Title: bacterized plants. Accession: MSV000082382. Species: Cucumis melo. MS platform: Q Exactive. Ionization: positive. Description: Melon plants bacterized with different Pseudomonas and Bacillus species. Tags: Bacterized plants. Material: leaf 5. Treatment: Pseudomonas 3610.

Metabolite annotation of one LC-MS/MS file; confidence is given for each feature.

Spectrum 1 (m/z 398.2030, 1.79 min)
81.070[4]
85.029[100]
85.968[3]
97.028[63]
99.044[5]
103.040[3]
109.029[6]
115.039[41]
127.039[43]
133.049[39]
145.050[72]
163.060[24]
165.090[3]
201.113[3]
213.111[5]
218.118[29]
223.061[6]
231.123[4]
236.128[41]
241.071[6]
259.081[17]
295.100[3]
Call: Composition C16H32NO10+; not identified further.
Annotated peaks: 81.070 = C6H9+ | 85.029 = C4H5O2+ | 97.028 = C5H5O2+ | 99.044 = C5H7O2+ | 109.029 = C6H5O2+ | 115.039 = C5H7O3+ | 127.039 = C6H7O3+ | 133.049 = C5H9O4+ | 145.050 = C6H9O4+ | 163.060 = C6H11O5+ | 213.111 = C11H17O4+ | 218.118 = C13H16NO2+ | 231.123 = C11H19O5+ | 236.128 = C13H18NO3+

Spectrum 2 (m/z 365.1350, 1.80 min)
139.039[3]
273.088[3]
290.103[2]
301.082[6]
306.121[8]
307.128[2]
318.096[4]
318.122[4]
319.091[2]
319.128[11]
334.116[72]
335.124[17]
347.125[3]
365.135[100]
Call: Tentative composition C17H21N2O7+.
Annotated peaks: 273.088 = C14H13N2O4+ (loss of C3H8O3) | 301.082 = C15H13N2O5+ (loss of C2H8O2) | 306.121 = C15H18N2O5+• | 334.116 = C16H18N2O6+• | 335.124 = C16H19N2O6+ (loss of CH2O) | 347.125 = C17H19N2O6+ (loss of H2O) | 365.135 = C17H21N2O7+ (precursor)

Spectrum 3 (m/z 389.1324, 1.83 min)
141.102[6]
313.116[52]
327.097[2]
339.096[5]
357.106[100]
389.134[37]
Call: Ion C17H22N2NaO7+, likely [M+Na]+ of C17H22N2O7; structure open. This ion alone may not settle the call.
Annotated peaks: 141.102 = C7H13N2O+ | 313.116 = C15H18N2NaO4+ (loss of C2H4O3) | 357.106 = C16H18N2NaO6+ (loss of CH4O) | 389.134 = C17H22N2NaO7+ (precursor)

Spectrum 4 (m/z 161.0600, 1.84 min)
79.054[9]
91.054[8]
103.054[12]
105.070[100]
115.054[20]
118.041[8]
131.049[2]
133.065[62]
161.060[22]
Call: Composition C10H9O2+; not identified further.
Annotated peaks: 79.054 = C6H7+ (loss of C4H2O2) | 91.054 = C7H7+ (loss of C3H2O2) | 103.054 = C8H7+ (loss of C2H2O2) | 105.070 = C8H9+ (loss of C2O2) | 115.054 = C9H7+ (loss of CH2O2) | 133.065 = C9H9O+ (loss of CO) | 161.060 = C10H9O2+ (precursor)

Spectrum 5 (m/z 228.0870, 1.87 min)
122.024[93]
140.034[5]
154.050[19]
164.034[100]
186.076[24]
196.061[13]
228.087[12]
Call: Ion C10H14NO5+, likely [M+H]+ of C10H13NO5; structure open.
Annotated peaks: 122.024 = C6H4NO2+ | 140.034 = C6H6NO3+ (loss of C4H8O2) | 154.050 = C7H8NO3+ (loss of C3H6O2) | 164.034 = C8H6NO3+ (loss of C2H8O2) | 186.076 = C8H12NO4+ (loss of C2H2O) | 196.061 = C9H10NO4+ (loss of CH4O) | 228.087 = C10H14NO5+ (precursor)

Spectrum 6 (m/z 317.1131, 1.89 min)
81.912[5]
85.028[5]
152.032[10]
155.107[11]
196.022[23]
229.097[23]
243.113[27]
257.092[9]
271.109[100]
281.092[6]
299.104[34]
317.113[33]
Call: Composition C16H17N2O5+; not identified further.
Annotated peaks: 85.028 = C4H5O2+ | 229.097 = C13H13N2O2+ (loss of C3H4O3) | 243.113 = C14H15N2O2+ (loss of C2H2O3) | 257.092 = C14H13N2O3+ (loss of C2H4O2) | 271.109 = C15H15N2O3+ (loss of CH2O2) | 281.092 = C16H13N2O3+ (loss of 2 H2O) | 299.104 = C16H15N2O4+ (loss of H2O) | 317.113 = C16H17N2O5+ (precursor)

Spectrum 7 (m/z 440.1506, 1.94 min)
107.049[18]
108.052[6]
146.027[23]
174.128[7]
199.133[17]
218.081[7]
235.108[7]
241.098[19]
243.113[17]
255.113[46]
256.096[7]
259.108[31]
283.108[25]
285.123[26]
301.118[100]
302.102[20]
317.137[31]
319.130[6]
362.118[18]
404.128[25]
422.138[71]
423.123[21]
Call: Ion C19H26N3O7S+, likely [M+H]+ of C19H25N3O7S; structure open.
Annotated peaks: 107.049 = C7H7O+ | 146.027 = C5H8NO2S+ | 174.128 = C12H16N+ | 199.133 = C11H19O3+ | 218.081 = C12H12NO3+ | 235.108 = C12H15N2O3+ | 243.113 = C14H15N2O2+ | 255.113 = C15H15N2O2+ | 259.108 = C14H15N2O3+ | 283.108 = C16H15N2O3+ | 285.123 = C16H17N2O3+ | 301.118 = C16H17N2O4+ | 317.137 = C16H19N3O4+• | 319.130 = C16H19N2O5+ | 362.118 = C17H20N3O4S+ (loss of C2H6O3) | 404.128 = C19H22N3O5S+ (loss of 2 H2O) | 422.138 = C19H24N3O6S+ (loss of H2O) | 423.123 = C19H23N2O7S+ (loss of NH3)

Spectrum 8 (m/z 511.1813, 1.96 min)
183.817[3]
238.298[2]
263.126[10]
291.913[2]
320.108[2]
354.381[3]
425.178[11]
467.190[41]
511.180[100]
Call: Ion C22H32NaO12+, likely [M+Na]+ of C22H32O12; structure open.
Annotated peaks: 263.126 = C13H20NaO4+ | 425.178 = C19H30NaO9+ (loss of C3H2O3) | 467.190 = C21H32NaO10+ (loss of CO2) | 511.180 = C22H32NaO12+ (precursor)

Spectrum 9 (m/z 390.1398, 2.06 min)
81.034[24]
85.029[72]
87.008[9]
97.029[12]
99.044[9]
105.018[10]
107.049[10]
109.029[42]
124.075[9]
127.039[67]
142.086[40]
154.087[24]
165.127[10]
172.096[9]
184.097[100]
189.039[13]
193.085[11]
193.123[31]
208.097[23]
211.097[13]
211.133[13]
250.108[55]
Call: The ion is best explained as C16H24NO10+.
Annotated peaks: 81.034 = C5H5O+ | 85.029 = C4H5O2+ | 87.008 = C3H3O3+ | 97.029 = C5H5O2+ | 99.044 = C5H7O2+ | 105.018 = C3H5O4+ | 107.049 = C7H7O+ | 109.029 = C6H5O2+ | 127.039 = C6H7O3+ | 154.087 = C8H12NO2+ | 165.127 = C11H17O+ | 172.096 = C8H14NO3+ | 184.097 = C9H14NO3+ | 189.039 = C7H9O6+ | 193.123 = C12H17O2+ | 208.097 = C11H14NO3+ | 211.097 = C11H15O4+ | 211.133 = C12H19O3+ | 250.108 = C13H16NO4+

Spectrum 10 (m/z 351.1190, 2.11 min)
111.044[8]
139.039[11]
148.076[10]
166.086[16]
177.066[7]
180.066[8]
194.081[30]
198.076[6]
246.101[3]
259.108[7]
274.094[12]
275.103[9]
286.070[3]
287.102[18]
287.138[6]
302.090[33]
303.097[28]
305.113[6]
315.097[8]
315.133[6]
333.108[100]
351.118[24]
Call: Composition C16H19N2O7+; not identified further.
Annotated peaks: 111.044 = C6H7O2+ | 139.039 = C7H7O3+ | 148.076 = C9H10NO+ | 166.086 = C9H12NO2+ | 177.066 = C9H9N2O2+ | 180.066 = C9H10NO3+ | 194.081 = C10H12NO3+ | 198.076 = C9H12NO4+ | 259.108 = C14H15N2O3+ (loss of C2H4O4) | 274.094 = C14H14N2O4+• | 275.103 = C14H15N2O4+ (loss of C2H4O3) | 287.102 = C15H15N2O4+ (loss of CH2O2 + H2O) | 302.090 = C15H14N2O5+• | 303.097 = C15H15N2O5+ (loss of CH4O2) | 305.113 = C15H17N2O5+ (loss of CH2O2) | 333.108 = C16H17N2O6+ (loss of H2O) | 351.118 = C16H19N2O7+ (precursor)

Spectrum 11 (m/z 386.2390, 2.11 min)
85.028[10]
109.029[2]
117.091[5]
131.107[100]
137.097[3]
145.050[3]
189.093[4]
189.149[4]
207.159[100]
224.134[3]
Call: Ion C16H36NO9+, likely [M+NH4]+ of C16H32O9; structure open.
Annotated peaks: 85.028 = C4H5O2+ | 117.091 = C6H13O2+ | 131.107 = C7H15O2+ | 207.159 = C10H23O4+

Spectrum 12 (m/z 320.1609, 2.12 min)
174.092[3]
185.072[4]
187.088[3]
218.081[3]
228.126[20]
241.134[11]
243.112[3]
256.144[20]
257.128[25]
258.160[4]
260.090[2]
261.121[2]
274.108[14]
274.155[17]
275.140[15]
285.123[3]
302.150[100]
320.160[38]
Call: Ion C16H22N3O4+, likely [M+H]+ of C16H21N3O4; structure open.
Annotated peaks: 228.126 = C14H16N2O+• | 241.134 = C15H17N2O+ (loss of CH5NO3) | 256.144 = C15H18N3O+ (loss of CH2O2 + H2O) | 257.128 = C15H17N2O2+ (loss of CH5NO2) | 274.108 = C15H16NO4+ (loss of CH6N2) | 274.155 = C15H20N3O2+ (loss of CH2O2) | 275.140 = C15H19N2O3+ (loss of CH3NO) | 302.150 = C16H20N3O3+ (loss of H2O) | 320.160 = C16H22N3O4+ (precursor)

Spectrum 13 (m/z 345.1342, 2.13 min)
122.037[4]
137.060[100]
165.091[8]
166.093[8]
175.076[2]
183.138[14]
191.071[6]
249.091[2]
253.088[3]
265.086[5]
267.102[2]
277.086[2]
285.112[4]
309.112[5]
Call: Tentative composition C19H21O6+. This ion alone may not settle the call.
Annotated peaks: 137.060 = C8H9O2+ | 165.091 = C10H13O2+ | 191.071 = C11H11O3+ | 265.086 = C17H13O3+ (loss of C2H8O3) | 285.112 = C17H17O4+ (loss of C2H4O2) | 309.112 = C19H17O4+ (loss of 2 H2O)

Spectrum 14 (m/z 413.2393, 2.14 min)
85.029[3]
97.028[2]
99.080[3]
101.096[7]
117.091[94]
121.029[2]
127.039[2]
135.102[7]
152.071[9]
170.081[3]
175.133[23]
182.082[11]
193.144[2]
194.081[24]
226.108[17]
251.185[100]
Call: Ion C18H37O10+, likely [M+H]+ of C18H36O10; structure open. Likely class: Organooxygen compounds.
Annotated peaks: 101.096 = C6H13O+ | 117.091 = C6H13O2+ | 135.102 = C6H15O3+ | 175.133 = C9H19O3+ | 251.185 = C12H27O5+

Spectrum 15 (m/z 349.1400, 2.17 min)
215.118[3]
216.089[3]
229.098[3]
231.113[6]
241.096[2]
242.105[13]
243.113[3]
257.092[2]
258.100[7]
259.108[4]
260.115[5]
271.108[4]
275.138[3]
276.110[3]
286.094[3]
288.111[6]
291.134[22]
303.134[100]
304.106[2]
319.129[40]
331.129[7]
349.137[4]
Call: Ion C17H21N2O6+, likely [M+H]+ of C17H20N2O6; structure open.
Annotated peaks: 231.113 = C13H15N2O2+ | 242.105 = C14H14N2O2+• | 259.108 = C14H15N2O3+ (loss of C3H6O3) | 291.134 = C15H19N2O4+ (loss of C2H2O2) | 303.134 = C16H19N2O4+ (loss of CH2O2) | 319.129 = C16H19N2O5+ (loss of CH2O) | 331.129 = C17H19N2O5+ (loss of H2O) | 349.137 = C17H21N2O6+ (precursor)

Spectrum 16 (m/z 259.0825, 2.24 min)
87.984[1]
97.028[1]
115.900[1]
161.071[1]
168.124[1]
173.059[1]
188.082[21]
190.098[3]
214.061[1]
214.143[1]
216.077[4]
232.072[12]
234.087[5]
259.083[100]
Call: Ion C12H11N4O3+, likely [M+H]+ of C12H10N4O3; structure open.
Chance of each structure for C12H10N4O3 [M+H]+: 8-methoxy-7-methyl-1H-benzo[g]pteridine-2,4-dione, COc1cc2nc3[nH]c(=O)[nH]c(=O)c3nc2cc1C: 0.09 | 11-hydroxylumichrome, Cc1cc2nc3[nH]c(=O)[nH]c(=O)c3nc2cc1CO: 0.07 | other: 0.84
Annotated peaks: 188.082 = C10H10N3O+ (loss of C2HNO2) | 216.077 = C11H10N3O2+ (loss of HNCO) | 232.072 = C11H10N3O3+ (loss of HCN) | 259.083 = C12H11N4O3+ (precursor)

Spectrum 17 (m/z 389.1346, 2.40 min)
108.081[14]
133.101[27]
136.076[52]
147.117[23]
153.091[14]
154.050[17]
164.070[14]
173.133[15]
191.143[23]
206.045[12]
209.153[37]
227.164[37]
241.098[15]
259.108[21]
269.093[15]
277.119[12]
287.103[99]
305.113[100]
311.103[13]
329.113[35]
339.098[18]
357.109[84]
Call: Ion C19H21N2O7+, likely [M+H]+ of C19H20N2O7; structure open.
Annotated peaks: 108.081 = C7H10N+ | 133.101 = C10H13+ | 136.076 = C8H10NO+ | 147.117 = C11H15+ | 153.091 = C9H13O2+ | 154.050 = C7H8NO3+ | 164.070 = C9H10NO2+ | 173.133 = C13H17+ | 206.045 = C10H8NO4+ | 241.098 = C14H13N2O2+ | 259.108 = C14H15N2O3+ | 269.093 = C15H13N2O3+ | 277.119 = C14H17N2O4+ | 287.103 = C15H15N2O4+ | 305.113 = C15H17N2O5+ (loss of C4H4O2) | 311.103 = C17H15N2O4+ (loss of C2H6O3) | 329.113 = C17H17N2O5+ (loss of C2H4O2) | 339.098 = C18H15N2O5+ (loss of CH6O2) | 357.109 = C18H17N2O6+ (loss of CH4O)

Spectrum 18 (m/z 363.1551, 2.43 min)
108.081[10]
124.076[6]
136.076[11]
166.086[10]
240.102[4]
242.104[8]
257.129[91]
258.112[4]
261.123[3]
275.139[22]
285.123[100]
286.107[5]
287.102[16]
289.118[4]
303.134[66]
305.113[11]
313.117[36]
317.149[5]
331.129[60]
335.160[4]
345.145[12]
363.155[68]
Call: Ion C18H23N2O6+, likely [M+H]+ of C18H22N2O6; structure open.
Annotated peaks: 108.081 = C7H10N+ | 124.076 = C7H10NO+ | 136.076 = C8H10NO+ | 166.086 = C9H12NO2+ | 240.102 = C15H14NO2+ | 257.129 = C15H17N2O2+ | 275.139 = C15H19N2O3+ (loss of C3H4O3) | 285.123 = C16H17N2O3+ (loss of C2H6O3) | 286.107 = C16H16NO4+ (loss of C2H7NO2) | 287.102 = C15H15N2O4+ (loss of C3H8O2) | 303.134 = C16H19N2O4+ (loss of C2H4O2) | 305.113 = C15H17N2O5+ (loss of C3H6O) | 331.129 = C17H19N2O5+ (loss of CH4O) | 345.145 = C18H21N2O5+ (loss of H2O) | 363.155 = C18H23N2O6+ (precursor)

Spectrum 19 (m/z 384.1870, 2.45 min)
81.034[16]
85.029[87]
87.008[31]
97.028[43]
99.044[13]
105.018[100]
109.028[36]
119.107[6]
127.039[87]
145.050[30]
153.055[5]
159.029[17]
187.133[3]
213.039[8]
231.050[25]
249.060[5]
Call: Ion C15H30NO10+, likely [M+NH4]+ of C15H26O10; structure open.
Chance of each structure for C15H26O10 [M+NH4]+: CCCCOCCOC1OC(COC(=O)CC(=O)O)C(O)C(O)C1O (in silico): 0.19 | other: 0.81
Annotated peaks: 81.034 = C5H5O+ | 85.029 = C4H5O2+ | 87.008 = C3H3O3+ | 97.028 = C5H5O2+ | 99.044 = C5H7O2+ | 105.018 = C3H5O4+ | 109.028 = C6H5O2+ | 119.107 = C6H15O2+ | 127.039 = C6H7O3+ | 145.050 = C6H9O4+ | 153.055 = C8H9O3+ | 159.029 = C6H7O5+

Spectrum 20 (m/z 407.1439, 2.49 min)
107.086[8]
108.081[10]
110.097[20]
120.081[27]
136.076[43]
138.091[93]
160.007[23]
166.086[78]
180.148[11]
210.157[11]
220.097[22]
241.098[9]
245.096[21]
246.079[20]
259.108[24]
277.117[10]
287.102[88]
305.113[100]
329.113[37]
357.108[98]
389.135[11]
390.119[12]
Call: Formula only (level 4): C20H23FN2O4S, [M+H]+.
Annotated peaks: 107.086 = C8H11+ | 108.081 = C7H10N+ | 110.097 = C7H12N+ | 120.081 = C8H10N+ | 136.076 = C8H10NO+ | 138.091 = C8H12NO+ | 166.086 = C9H12NO2+ | 220.097 = C12H14NO3+ | 246.079 = C10H16NO4S+ | 277.117 = C15H18FN2S+ | 305.113 = C16H18FN2OS+ | 329.113 = C18H18FN2OS+ (loss of C2H6O3) | 357.108 = C19H18FN2O2S+ (loss of CH6O2)

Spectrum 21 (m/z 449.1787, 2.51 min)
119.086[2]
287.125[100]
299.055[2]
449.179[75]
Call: Ion C21H30NaO9+, likely [M+Na]+ of C21H30O9; structure open.
Annotated peaks: 287.125 = C15H20NaO4+ | 449.179 = C21H30NaO9+ (precursor)

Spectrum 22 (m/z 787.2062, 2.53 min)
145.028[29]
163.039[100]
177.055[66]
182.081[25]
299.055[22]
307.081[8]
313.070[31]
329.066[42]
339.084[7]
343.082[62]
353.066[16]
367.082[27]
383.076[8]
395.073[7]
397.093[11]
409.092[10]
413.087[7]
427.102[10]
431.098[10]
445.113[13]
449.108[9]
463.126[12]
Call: Ion C37H39O19+, likely [M+H]+ of C37H38O19; structure open. Likely class: Flavonoids.
Chance of each structure for C37H38O19 [M+H]+: COc1cc(-c2cc(=O)c3c(O)c(C4OC(CO)C(O)C(O)C4OC4OC(COC(=O)C=Cc5ccc(O)c(O)c5)C(O)C(O)C4O)c(O)cc3o2)ccc1O (in silico): 0.09 | COc1cc2oc(-c3ccc(O)c(O)c3)cc(=O)c2c(O)c1C1OC(CO)C(O)C(O)C1OC1OC(COC(=O)C=Cc2ccc(O)c(O)c2)C(O)C(O)C1O (in silico): 0.06 | other: 0.85
Annotated peaks: 145.028 = C9H5O2+ | 163.039 = C9H7O3+ | 177.055 = C10H9O3+ | 299.055 = C16H11O6+ | 307.081 = C15H15O7+ | 313.070 = C17H13O6+ | 329.066 = C17H13O7+ | 343.082 = C18H15O7+ | 353.066 = C19H13O7+ | 367.082 = C20H15O7+ | 383.076 = C20H15O8+ | 397.093 = C21H17O8+ | 409.092 = C22H17O8+ | 413.087 = C21H17O9+ | 427.102 = C22H19O9+ | 431.098 = C21H19O10+ | 445.113 = C22H21O10+ | 449.108 = C21H21O11+

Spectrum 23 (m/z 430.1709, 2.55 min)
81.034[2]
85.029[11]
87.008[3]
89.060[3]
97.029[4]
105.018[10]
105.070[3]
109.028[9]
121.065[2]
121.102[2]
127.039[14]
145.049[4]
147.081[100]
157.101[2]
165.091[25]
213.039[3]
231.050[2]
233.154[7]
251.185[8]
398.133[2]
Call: Ion C19H28NO10+, likely [M+NH4]+ of C19H24O10; structure open.
Annotated peaks: 85.029 = C4H5O2+ | 97.029 = C5H5O2+ | 105.018 = C3H5O4+ | 109.028 = C6H5O2+ | 127.039 = C6H7O3+ | 147.081 = C10H11O+ | 165.091 = C10H13O2+ | 233.154 = C15H21O2+

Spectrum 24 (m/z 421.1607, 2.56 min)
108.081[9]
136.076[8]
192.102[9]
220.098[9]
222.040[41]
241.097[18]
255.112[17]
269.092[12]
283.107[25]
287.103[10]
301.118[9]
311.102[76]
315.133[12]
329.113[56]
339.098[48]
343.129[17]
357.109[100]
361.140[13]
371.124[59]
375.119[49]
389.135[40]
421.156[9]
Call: Ion C20H25N2O8+, likely [M+H]+ of C20H24N2O8; structure open.
Annotated peaks: 108.081 = C7H10N+ | 136.076 = C8H10NO+ | 192.102 = C11H14NO2+ | 220.098 = C12H14NO3+ | 222.040 = C10H8NO5+ | 241.097 = C14H13N2O2+ | 255.112 = C15H15N2O2+ | 269.092 = C15H13N2O3+ | 283.107 = C16H15N2O3+ | 287.103 = C15H15N2O4+ | 301.118 = C16H17N2O4+ | 311.102 = C17H15N2O4+ | 329.113 = C17H17N2O5+ (loss of C3H8O3) | 339.098 = C18H15N2O5+ (loss of C2H10O3) | 343.129 = C18H19N2O5+ (loss of C2H6O3) | 357.109 = C18H17N2O6+ (loss of C2H8O2) | 361.140 = C18H21N2O6+ (loss of C2H4O2) | 371.124 = C19H19N2O6+ (loss of CH6O2) | 375.119 = C18H19N2O7+ (loss of C2H6O) | 389.135 = C19H21N2O7+ (loss of CH4O)

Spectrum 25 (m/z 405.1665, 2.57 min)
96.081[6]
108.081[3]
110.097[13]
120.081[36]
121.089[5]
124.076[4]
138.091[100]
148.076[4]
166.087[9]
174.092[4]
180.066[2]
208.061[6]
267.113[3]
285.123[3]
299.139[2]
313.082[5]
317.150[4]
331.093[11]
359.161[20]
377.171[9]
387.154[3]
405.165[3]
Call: Ion C20H25N2O7+; neutral C20H24N2O7, RDBE 10; structure open.
Annotated peaks: 96.081 = C6H10N+ | 110.097 = C7H12N+ | 120.081 = C8H10N+ | 138.091 = C8H12NO+ | 166.087 = C9H12NO2+ | 208.061 = C10H10NO4+ | 317.150 = C17H21N2O4+ (loss of C3H4O3) | 331.093 = C16H15N2O6+ (loss of C4H10O) | 359.161 = C19H23N2O5+ (loss of CH2O2) | 377.171 = C19H25N2O6+ (loss of CO) | 405.165 = C20H25N2O7+ (precursor)
